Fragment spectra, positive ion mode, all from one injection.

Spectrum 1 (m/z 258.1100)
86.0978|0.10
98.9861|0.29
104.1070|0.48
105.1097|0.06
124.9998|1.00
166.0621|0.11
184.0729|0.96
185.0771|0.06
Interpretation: [M+H]+, C8H20NO6P, C[N+](C)(C)CCOP(=O)([O-])OCC(O)CO, Glycero-3-phosphocholine [level 2]. Belongs to Glycerophospholipids. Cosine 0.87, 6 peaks. Eluted at 18 s.
Annotated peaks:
- 104.1070 = C5H14NO+ choline
- 124.9998 = C2H6O4P+ (loss of C6H15NO2)
- 166.0621 = C5H13NO3P+ (*P(=O)([O-])OCC[N+](C)(C)C)
- 184.0729 = C5H15NO4P+ phosphocholine head group

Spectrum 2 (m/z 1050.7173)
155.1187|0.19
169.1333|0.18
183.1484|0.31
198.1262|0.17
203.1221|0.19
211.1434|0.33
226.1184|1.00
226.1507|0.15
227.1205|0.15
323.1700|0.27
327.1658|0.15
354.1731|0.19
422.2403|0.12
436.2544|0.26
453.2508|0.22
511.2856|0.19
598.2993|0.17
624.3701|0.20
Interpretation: Not annotated. Eluted at 309 s.

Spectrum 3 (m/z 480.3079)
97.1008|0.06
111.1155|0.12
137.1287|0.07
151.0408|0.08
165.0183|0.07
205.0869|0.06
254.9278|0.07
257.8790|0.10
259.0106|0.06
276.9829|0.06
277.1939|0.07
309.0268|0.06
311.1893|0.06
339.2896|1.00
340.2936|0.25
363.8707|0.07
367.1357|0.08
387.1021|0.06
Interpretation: [M+H]+ of LPE 18:1, C23H46NO7P (rule-based lipid annotation). Eluted at 394 s.
Annotated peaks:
- 97.1008 = C7H13+
- 165.0183 = C8H5O4+
- 205.0869 = C12H13O3+
- 277.1939 = C14H30O3P+
- 339.2896 = C21H39O3+ (loss of C2H8NO4P)

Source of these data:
Organism or sample type: Homo sapiens
Instrument: maXis
Extract: methanol-water (4:1)
Method: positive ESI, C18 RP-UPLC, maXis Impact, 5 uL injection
Material: breast milk
Clinical group: healthy
Repository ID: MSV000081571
